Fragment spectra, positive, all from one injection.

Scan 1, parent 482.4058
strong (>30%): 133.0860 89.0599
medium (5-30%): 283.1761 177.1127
Ion C25H56NO7+, likely [M+NH4]+ of C25H52O7; structure open. (p = 0.93). tR 743 s.
Structure candidates for C25H52O7 [M+NH4]+, most likely first: CCCCCCCCCCCCCOCCOCCOCCOCCOCCOCCO 0.28; CCCCCCCCCCCC(C)OCCOCCOCCOCCOCCOCCO (in silico) 0.06; other 0.66
Peaks: 283.1761 = C12H27O7+

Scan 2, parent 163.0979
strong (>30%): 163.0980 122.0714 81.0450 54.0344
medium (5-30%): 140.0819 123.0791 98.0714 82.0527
The ion is C8H11N4+. (p = 1.00). tR 745 s.
Peaks: 54.0344 = C3H4N+; 81.0450 = C4H5N2+; 98.0714 = C4H8N3+; 122.0714 = C6H8N3+; 163.0980 = C8H11N4+ precursor

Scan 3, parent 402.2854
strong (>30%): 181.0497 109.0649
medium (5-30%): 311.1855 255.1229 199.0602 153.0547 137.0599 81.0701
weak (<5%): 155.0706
Ion C21H40NO6+, likely [M+NH4]+ of C21H36O6; structure open. (p = 0.98). tR 745 s.
Structure candidates for C21H36O6 [M+NH4]+, most likely first: tributyl cyclohexane-1,2,4-tricarboxylate, CCCCOC(=O)C1CCC(C(=O)OCCCC)C(C(=O)OCCCC)C1 0.22; tributyl cyclohexane-1,2,3-tricarboxylate, CCCCOC(=O)C1CCCC(C(=O)OCCCC)C1C(=O)OCCCC 0.13; tributyl cyclohexane-1,3,5-tricarboxylate, CCCCOC(=O)C1CC(C(=O)OCCCC)CC(C(=O)OCCCC)C1 0.11; tris(2-methylpropyl) cyclohexane-1,2,3-tricarboxylate, CC(C)COC(=O)C1CCCC(C(=O)OCC(C)C)C1C(=O)OCC(C)C 0.09; tris(2-methylpropyl) cyclohexane-1,3,5-tricarboxylate, CC(C)COC(=O)C1CC(C(=O)OCC(C)C)CC(C(=O)OCC(C)C)C1 0.07; other 0.38
Peaks: 81.0701 = C6H9+; 109.0649 = C7H9O+; 137.0599 = C8H9O2+; 153.0547 = C8H9O3+; 155.0706 = C8H11O3+; 181.0497 = C9H9O4+; 199.0602 = C9H11O5+

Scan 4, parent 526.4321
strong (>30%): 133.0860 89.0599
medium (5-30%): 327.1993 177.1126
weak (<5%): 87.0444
Ion C27H60NO8+, likely [M+NH4]+ of C27H56O8; structure open. (p = 0.97). tR 742 s.
Structure candidates for C27H56O8 [M+NH4]+, most likely first: CCCCCCCCCCCCCOCCOCCOCCOCCOCCOCCOCCO 0.19; CCCCCCCCCCCC(C)OCCOCCOCCOCCOCCOCCOCCO (in silico) 0.10; other 0.71
Peaks: 87.0444 = C4H7O2+

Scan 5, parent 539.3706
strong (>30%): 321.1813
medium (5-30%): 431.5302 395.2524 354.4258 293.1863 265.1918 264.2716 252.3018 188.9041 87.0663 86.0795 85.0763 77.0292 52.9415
Unknown. tR 740 s.

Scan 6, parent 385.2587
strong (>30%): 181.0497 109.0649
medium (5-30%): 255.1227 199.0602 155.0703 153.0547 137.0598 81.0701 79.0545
Ion C21H37O6+, likely [M+H]+ of C21H36O6; structure open. (p = 0.97). tR 745 s.
Structure candidates for C21H36O6 [M+H]+, most likely first: tributyl cyclohexane-1,2,3-tricarboxylate, CCCCOC(=O)C1CCCC(C(=O)OCCCC)C1C(=O)OCCCC 0.22; tributyl cyclohexane-1,2,4-tricarboxylate, CCCCOC(=O)C1CCC(C(=O)OCCCC)C(C(=O)OCCCC)C1 0.15; tris(2-methylpropyl) cyclohexane-1,2,3-tricarboxylate, CC(C)COC(=O)C1CCCC(C(=O)OCC(C)C)C1C(=O)OCC(C)C 0.09; tributyl cyclohexane-1,3,5-tricarboxylate, CCCCOC(=O)C1CC(C(=O)OCCCC)CC(C(=O)OCCCC)C1 0.06; tris(2-methylpropyl) cyclohexane-1,2,4-tricarboxylate, CC(C)COC(=O)C1CCC(C(=O)OCC(C)C)C(C(=O)OCC(C)C)C1 0.06; other 0.42
Peaks: 79.0545 = C6H7+; 81.0701 = C6H9+; 109.0649 = C7H9O+; 137.0598 = C8H9O2+; 153.0547 = C8H9O3+; 155.0703 = C8H11O3+; 181.0497 = C9H9O4+; 199.0602 = C9H11O5+; 255.1227 = C13H19O5+

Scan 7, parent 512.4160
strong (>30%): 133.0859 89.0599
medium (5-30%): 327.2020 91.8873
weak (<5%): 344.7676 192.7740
Ion C26H58NO8+, likely [M+NH4]+ of C26H54O8; structure open. (p = 0.94). tR 730 s.
Structure candidates for C26H54O8 [M+NH4]+, most likely first: Dodecylheptaglycol, CCCCCCCCCCCCOCCOCCOCCOCCOCCOCCOCCO 0.30; CCCCCCCCCCC(C)OCCOCCOCCOCCOCCOCCOCCO (in silico) 0.05; other 0.65
Peaks: 89.0599 = C4H9O2+; 133.0859 = C6H13O3+; 327.2020 = C14H31O8+

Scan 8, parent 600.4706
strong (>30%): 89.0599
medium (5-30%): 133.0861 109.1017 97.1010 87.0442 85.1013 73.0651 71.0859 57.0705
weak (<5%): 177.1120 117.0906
Putatively Polidocanol (C30H62O10, [M+NH4]+): CCCCCCCCCCCCOCCOCCOCCOCCOCCOCCOCCOCCOCCO The spectrum does not place double bonds or branches. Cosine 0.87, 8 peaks. tR 733 s.
Peaks: 57.0705 = C4H9+; 71.0859 = C5H11+; 73.0651 = C4H9O+; 85.1013 = C6H13+; 89.0599 = C4H9O2+; 117.0906 = C6H13O2+; 133.0861 = C6H13O3+; 177.1120 = C8H17O4+

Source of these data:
Source given for the study: 818|Bacteroides thetaiotaomicron
Mass spectrometer: Q Exactive
Method: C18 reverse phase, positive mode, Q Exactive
Treatment: Beef extract
Extract: C18 SPE, methanol-water (1:1)
Time: 72 h
Medium: PSB
Project: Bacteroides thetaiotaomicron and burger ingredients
